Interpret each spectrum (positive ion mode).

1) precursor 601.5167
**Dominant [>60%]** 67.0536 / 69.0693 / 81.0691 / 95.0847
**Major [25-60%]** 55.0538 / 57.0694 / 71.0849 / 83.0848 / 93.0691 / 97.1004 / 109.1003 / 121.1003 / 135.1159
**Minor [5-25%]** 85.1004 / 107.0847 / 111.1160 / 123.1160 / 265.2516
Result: Composition C39H69O4+; not identified further. Class: Glycerolipids. It comes off at 13.6 min.
Annotated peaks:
- 135.1159 C10H15+
- 123.1160 C9H15+
- 121.1003 C9H13+
- 111.1160 C8H15+
- 109.1003 C8H13+
- 107.0847 C8H11+
- 97.1004 C7H13+
- 95.0847 C7H11+
- 93.0691 C7H9+
- 85.1004 C6H13+
- 83.0848 C6H11+
- 81.0691 C6H9+
- 71.0849 C5H11+
- 69.0693 C5H9+
- 67.0536 C5H7+
- 57.0694 C4H9+
- 55.0538 C4H7+

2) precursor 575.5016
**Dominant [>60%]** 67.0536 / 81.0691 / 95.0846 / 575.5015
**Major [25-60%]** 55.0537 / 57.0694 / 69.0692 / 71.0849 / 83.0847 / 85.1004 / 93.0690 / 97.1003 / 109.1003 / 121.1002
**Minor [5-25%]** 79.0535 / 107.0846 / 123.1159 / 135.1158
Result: Composition C37H67O4+; not identified further. Class: Glycerolipids. It comes off at 13.7 min.
Annotated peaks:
- 575.5015 precursor
- 135.1158 C10H15+
- 123.1159 C9H15+
- 121.1002 C9H13+
- 109.1003 C8H13+
- 107.0846 C8H11+
- 97.1003 C7H13+
- 95.0846 C7H11+
- 93.0690 C7H9+
- 85.1004 C6H13+
- 83.0847 C6H11+
- 81.0691 C6H9+
- 79.0535 C6H7+
- 71.0849 C5H11+
- 69.0692 C5H9+
- 67.0536 C5H7+
- 57.0694 C4H9+
- 55.0537 C4H7+

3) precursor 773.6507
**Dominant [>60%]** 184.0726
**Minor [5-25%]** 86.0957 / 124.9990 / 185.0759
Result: SM 39:1;O2, C44H89N2O6P, [M+H]+; sphingomyelin by its class-specific fragments. It comes off at 13.7 min.
Annotated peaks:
- 184.0726 C5H15NO4P+
- 124.9990 C2H6O4P+
- 86.0957 C5H12N+

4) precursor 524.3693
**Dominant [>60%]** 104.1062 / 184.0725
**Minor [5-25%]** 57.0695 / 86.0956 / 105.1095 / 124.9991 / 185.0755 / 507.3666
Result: Fragments are those of a lysophosphatidylcholine. Mass fits LPC 18:0, C26H54NO7P, as [M+H]+. The spectrum gives chain length, not branching or attachment site. It comes off at 13.7 min.
Annotated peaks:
- 184.0725 C5H15NO4P+
- 124.9991 C2H6O4P+
- 104.1062 C5H14NO+
- 86.0956 C5H12N+
- 57.0695 C4H9+

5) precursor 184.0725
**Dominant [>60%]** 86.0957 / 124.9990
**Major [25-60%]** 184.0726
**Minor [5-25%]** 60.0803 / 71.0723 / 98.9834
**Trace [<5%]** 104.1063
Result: Composition C5H15NO4P+; not identified further. Possibly formed in the source. It comes off at 13.7 min.
Annotated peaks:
- 184.0726 precursor
- 124.9990 C2H6O4P+ loss of C3H9N
- 104.1063 C5H14NO+ loss of HPO3
- 98.9834 H4O4P+ loss of C5H11N
- 86.0957 C5H12N+ loss of H3PO4
- 60.0803 C3H10N+ loss of C2H5O4P

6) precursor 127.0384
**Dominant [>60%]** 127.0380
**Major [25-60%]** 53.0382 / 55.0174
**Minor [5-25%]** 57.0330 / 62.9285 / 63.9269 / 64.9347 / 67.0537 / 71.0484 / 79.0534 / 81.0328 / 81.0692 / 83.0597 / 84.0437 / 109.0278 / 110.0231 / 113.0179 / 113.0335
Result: Composition C6H7O3+; not identified further. It comes off at 13.7 min.
Annotated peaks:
- 127.0380 precursor
- 109.0278 C6H5O2+ loss of H2O
- 81.0328 C5H5O+ loss of CH2O2
- 71.0484 C4H7O+ loss of C2O2
- 57.0330 C3H5O+ loss of C3H2O2
- 55.0174 C3H3O+ loss of C3H4O2
- 53.0382 C4H5+ loss of C2H2O3

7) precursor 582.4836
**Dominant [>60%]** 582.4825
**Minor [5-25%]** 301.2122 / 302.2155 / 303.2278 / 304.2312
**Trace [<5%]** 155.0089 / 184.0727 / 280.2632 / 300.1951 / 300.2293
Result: Not annotated. It comes off at 13.7 min.

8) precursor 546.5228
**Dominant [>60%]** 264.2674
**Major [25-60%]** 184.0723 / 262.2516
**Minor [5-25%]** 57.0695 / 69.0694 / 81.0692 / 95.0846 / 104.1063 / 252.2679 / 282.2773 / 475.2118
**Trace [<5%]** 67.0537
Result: Fragments are those of a ceramide. Mass fits Cer 18:1;O2/18:1, C36H69NO3, as [M+H-H2O]+. It comes off at 13.7 min.
Annotated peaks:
- 282.2773 C18H36NO+
- 264.2674 C18H34N+
- 262.2516 C18H32N+
- 95.0846 C7H11+
- 81.0692 C6H9+
- 69.0694 C5H9+
- 67.0537 C5H7+
- 57.0695 C4H9+

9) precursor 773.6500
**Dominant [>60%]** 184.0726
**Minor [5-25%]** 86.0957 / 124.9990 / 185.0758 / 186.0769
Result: Lipid: SM 39:1;O2 (C44H89N2O6P, [M+H]+). It comes off at 13.7 min.
Annotated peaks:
- 184.0726 C5H15NO4P+
- 124.9990 C2H6O4P+
- 86.0957 C5H12N+

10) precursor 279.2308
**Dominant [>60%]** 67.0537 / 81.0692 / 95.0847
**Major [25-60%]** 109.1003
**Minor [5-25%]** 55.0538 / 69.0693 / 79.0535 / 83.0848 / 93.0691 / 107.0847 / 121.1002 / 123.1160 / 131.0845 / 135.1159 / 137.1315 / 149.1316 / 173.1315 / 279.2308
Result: Composition C18H31O2+; not identified further. Class: Fatty Acyls. It comes off at 13.7 min.
Annotated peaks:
- 279.2308 precursor
- 149.1316 C11H17+ loss of C7H14O2
- 137.1315 C10H17+ loss of C8H14O2
- 135.1159 C10H15+ loss of C8H16O2
- 131.0845 C10H11+ loss of C8H20O2
- 123.1160 C9H15+ loss of C9H16O2
- 121.1002 C9H13+ loss of C9H18O2
- 109.1003 C8H13+ loss of C10H18O2
- 107.0847 C8H11+ loss of C10H20O2
- 95.0847 C7H11+ loss of C11H20O2
- 93.0691 C7H9+ loss of C11H22O2
- 83.0848 C6H11+ loss of C12H20O2
- 81.0692 C6H9+ loss of C12H22O2
- 79.0535 C6H7+
- 69.0693 C5H9+
- 67.0537 C5H7+
- 55.0538 C4H7+

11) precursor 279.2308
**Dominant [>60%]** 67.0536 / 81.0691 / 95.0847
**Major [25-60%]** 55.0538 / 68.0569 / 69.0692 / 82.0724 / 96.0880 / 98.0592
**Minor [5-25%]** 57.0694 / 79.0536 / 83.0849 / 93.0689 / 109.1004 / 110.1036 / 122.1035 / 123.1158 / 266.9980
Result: Composition C18H31O2+; not identified further. Class: Fatty Acyls. It comes off at 13.7 min.
Annotated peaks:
- 123.1158 C9H15+ loss of C9H16O2
- 109.1004 C8H13+ loss of C10H18O2
- 95.0847 C7H11+ loss of C11H20O2
- 93.0689 C7H9+ loss of C11H22O2
- 83.0849 C6H11+ loss of C12H20O2
- 81.0691 C6H9+ loss of C12H22O2
- 79.0536 C6H7+
- 69.0692 C5H9+
- 67.0536 C5H7+
- 57.0694 C4H9+
- 55.0538 C4H7+

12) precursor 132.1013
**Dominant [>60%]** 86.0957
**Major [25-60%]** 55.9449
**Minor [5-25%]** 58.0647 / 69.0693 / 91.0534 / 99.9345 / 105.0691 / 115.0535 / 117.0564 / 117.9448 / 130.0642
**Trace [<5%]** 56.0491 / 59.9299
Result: C6H14NO2+; most likely C6H13NO2 as [M+H]+. No structure assigned. Class: Carboxylic acids and derivatives. It comes off at 13.7 min.
Annotated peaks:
- 86.0957 C5H12N+ loss of CH2O2
- 69.0693 C5H9+ loss of CH5NO2
- 58.0647 C3H8N+ loss of C3H6O2
- 56.0491 C3H6N+ loss of C3H8O2
Ranked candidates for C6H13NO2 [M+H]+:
- Isoleucine, CCC(C)C(N)C(=O)O, p=0.21
- Leucine, CC(C)CC(N)C(=O)O, p=0.10
- Norleucine, CCCCC(N)C(=O)O, p=0.09
- not listed, p=0.60

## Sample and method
Instrument: Orbitrap Fusion Lumos
Run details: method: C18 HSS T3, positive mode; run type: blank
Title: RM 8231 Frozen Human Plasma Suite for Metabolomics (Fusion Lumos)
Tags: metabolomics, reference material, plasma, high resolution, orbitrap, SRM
